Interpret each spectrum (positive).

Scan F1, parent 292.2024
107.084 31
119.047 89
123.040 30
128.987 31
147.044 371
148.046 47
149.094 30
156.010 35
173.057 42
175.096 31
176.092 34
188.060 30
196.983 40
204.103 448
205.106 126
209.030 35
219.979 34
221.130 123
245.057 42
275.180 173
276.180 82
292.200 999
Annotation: C16H26N3O2+; most likely C16H25N3O2 as [M+H]+. No structure assigned. Class: Benzene and substituted derivatives. Retention time: 37 s.
Peak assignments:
  147.044 C9H7O2+
  204.103 C12H14NO2+ (C4H12N2 lost)
  221.130 C12H17N2O2+ (C4H9N lost)
  292.200 C16H26N3O2+ (precursor)
Candidates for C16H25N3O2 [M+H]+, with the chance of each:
  NCCCCNCCCNC(=O)C=Cc1ccc(O)cc1 (in silico) 0.11
  p-Coumaroyl spermidine, NCCCNCCCCNC(=O)C=Cc1ccc(O)cc1 0.06
  CC(=O)c1cccc(C(=O)NCCCNCCCCN)c1 (in silico) 0.03
  none of these 0.80

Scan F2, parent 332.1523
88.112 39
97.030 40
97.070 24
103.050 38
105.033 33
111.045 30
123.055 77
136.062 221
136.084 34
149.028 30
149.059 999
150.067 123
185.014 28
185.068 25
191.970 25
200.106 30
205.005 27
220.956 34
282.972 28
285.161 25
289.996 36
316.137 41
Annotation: Composition C18H22NO5+; not identified further. Class: Benzene and substituted derivatives. Retention time: 42 s.
Peak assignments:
  149.059 C9H9O2+

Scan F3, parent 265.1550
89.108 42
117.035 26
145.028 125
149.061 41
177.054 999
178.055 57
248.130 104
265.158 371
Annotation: Formula C14H20N2O3, ion [M+H]+. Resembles Feruloylputrescine (COc1cc(C=CC(=O)NCCCCN)ccc1O) but not peak for peak; possibly an isomer. (Phenylpropanoids and polyketides / Cinnamic acids and derivatives). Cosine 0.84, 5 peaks. Retention time: 110 s.
Peak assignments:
  89.108 C4H13N2+
  145.028 C9H5O2+
  177.054 C10H9O3+ (C4H12N2 lost)
  248.130 C14H18NO3+ (NH3 lost)
  265.158 C14H21N2O3+ (precursor)

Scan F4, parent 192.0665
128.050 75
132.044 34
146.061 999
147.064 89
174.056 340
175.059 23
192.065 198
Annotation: Composition C10H10NO3+; not identified further. Class: Indoles and derivatives. Retention time: 128 s.
Peak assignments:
  128.050 C9H6N+ (CH2O2 + H2O lost)
  146.061 C9H8NO+ (CH2O2 lost)
  174.056 C10H8NO2+ (H2O lost)
  192.065 C10H10NO3+ (precursor)

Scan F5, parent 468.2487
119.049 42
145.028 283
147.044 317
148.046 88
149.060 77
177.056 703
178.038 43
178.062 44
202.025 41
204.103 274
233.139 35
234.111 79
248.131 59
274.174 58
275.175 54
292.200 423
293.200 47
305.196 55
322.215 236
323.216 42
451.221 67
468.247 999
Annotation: Composition C26H34N3O5+; not identified further. Class: Cinnamic acids and derivatives. Retention time: 169 s.
Peak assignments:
  119.049 C8H7O+
  145.028 C9H5O2+
  147.044 C9H7O2+
  149.060 C9H9O2+
  177.056 C10H9O3+
  204.103 C12H14NO2+
  233.139 C11H21O5+
  234.111 C13H16NO3+
  274.174 C12H24N3O4+
  275.175 C16H23N2O2+
  292.200 C16H26N3O2+
  293.200 C20H25N2+
  451.221 C26H31N2O5+ (NH3 lost)
  468.247 C26H34N3O5+ (precursor)

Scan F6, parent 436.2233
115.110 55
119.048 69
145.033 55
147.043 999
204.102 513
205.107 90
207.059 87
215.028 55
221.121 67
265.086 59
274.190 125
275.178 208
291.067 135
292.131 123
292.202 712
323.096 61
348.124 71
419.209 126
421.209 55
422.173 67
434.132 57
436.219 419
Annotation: Composition C25H30N3O4+; not identified further. Retention time: 170 s.
Peak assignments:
  119.048 C8H7O+
  147.043 C9H7O2+
  204.102 C12H14NO2+
  265.086 C17H13O3+
  274.190 C16H24N3O+
  291.067 C18H11O4+
  348.124 C21H18NO4+ (C4H12N2 lost)
  436.219 C25H30N3O4+ (precursor)

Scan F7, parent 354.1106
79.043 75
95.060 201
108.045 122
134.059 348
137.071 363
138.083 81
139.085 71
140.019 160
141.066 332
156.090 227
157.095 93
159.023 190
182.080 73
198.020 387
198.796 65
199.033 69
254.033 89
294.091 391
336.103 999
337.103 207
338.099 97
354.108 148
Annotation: Ion C16H13FN7O2+; neutral C16H12FN7O2, RDBE 14; structure open. Retention time: 189 s.
Peak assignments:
  95.060 C5H7N2+
  137.071 C7H9N2O+
  141.066 C6H9N2O2+
  294.091 C14H9FN7+ (C2H4O2 lost)
  336.103 C16H11FN7O+ (H2O lost)
  354.108 C16H13FN7O2+ (precursor)

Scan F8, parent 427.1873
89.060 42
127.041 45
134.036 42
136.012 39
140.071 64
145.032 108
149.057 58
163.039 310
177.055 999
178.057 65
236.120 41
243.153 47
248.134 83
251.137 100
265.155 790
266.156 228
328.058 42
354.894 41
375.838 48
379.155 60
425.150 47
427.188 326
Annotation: C23H27N2O6+; most likely C23H26N2O6 as [M+H]+. No structure assigned. Retention time: 192 s.
Peak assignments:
  140.071 C7H10NO2+
  149.057 C4H9N2O4+
  163.039 C9H7O3+
  177.055 C10H9O3+
  265.155 C14H21N2O3+
  427.188 C23H27N2O6+ (precursor)
Candidates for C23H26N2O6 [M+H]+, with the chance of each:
  COc1cc(C=CC(=O)NCCCCNC(=O)C=Cc2ccc(O)c(O)c2)ccc1O (in silico) 0.20
  none of these 0.80

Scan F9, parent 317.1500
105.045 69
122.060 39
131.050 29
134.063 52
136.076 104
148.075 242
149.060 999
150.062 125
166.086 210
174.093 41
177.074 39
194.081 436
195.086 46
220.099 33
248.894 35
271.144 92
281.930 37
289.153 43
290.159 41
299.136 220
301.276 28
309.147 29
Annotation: Composition C17H21N2O4+; not identified further. Retention time: 195 s.
Peak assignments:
  105.045 C6H5N2+
  136.076 C8H10NO+
  148.075 C9H10NO+
  149.060 C9H9O2+
  166.086 C9H12NO2+
  174.093 C11H12NO+
  194.081 C10H12NO3+
  271.144 C16H19N2O2+ (CH2O2 lost)
  289.153 C16H21N2O3+ (CO lost)

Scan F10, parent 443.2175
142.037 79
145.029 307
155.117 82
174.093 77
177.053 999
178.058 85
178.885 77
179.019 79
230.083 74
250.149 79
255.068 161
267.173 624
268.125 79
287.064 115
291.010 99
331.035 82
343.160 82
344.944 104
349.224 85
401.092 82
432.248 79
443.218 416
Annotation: Composition C24H31N2O6+; not identified further. Retention time: 200 s.
Peak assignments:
  145.029 C9H5O2+
  174.093 C11H12NO+
  177.053 C10H9O3+
  230.083 C13H12NO3+
  267.173 C19H23O+
  287.064 C14H11N2O5+
  443.218 C24H31N2O6+ (precursor)

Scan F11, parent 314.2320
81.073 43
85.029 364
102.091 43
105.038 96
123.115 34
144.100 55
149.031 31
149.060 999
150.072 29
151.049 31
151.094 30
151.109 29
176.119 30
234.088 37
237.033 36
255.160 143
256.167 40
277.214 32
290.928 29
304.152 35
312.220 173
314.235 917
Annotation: Composition C17H32NO4+; not identified further. Class: Fatty Acyls. Retention time: 244 s.
Peak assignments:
  85.029 C4H5O2+
  102.091 C5H12NO+
  149.060 C9H9O2+
  255.160 C14H23O4+ (C3H9N lost)
  314.235 C17H32NO4+ (precursor)

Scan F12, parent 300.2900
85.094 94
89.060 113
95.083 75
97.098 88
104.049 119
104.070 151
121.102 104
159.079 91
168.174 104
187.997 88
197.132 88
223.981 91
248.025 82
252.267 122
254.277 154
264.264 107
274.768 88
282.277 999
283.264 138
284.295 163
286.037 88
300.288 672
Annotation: Composition C18H38NO2+; not identified further. Retention time: 342 s.
Peak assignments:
  104.070 C4H10NO2+
  121.102 C9H13+
  168.174 C11H22N+
  252.267 C17H34N+ (CH4O2 lost)
  282.277 C18H36NO+ (H2O lost)
  283.264 C18H35O2+ (NH3 lost)
  300.288 C18H38NO2+ (precursor)

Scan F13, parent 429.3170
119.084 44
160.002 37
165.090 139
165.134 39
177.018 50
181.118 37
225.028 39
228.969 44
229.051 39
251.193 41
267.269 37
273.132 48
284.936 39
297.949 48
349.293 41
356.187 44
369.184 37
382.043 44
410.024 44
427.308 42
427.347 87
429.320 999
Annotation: No annotation. Retention time: 390 s.

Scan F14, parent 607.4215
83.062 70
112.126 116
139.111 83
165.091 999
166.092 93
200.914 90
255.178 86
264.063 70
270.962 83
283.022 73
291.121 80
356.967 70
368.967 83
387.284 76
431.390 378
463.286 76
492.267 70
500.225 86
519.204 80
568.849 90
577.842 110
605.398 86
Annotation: Composition C35H59O8+; not identified further. Retention time: 414 s.
Peak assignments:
  139.111 C9H15O+
  165.091 C10H13O2+
  291.121 C16H19O5+
  431.390 C29H51O2+

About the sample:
Source: Homo sapiens
MS platform: impact
Time: day 12
Method: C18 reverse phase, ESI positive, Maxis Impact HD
Clinical group: healthy
Material: feces
Extract: ethanol-water (9:1)
Study: Malawi Legume Study
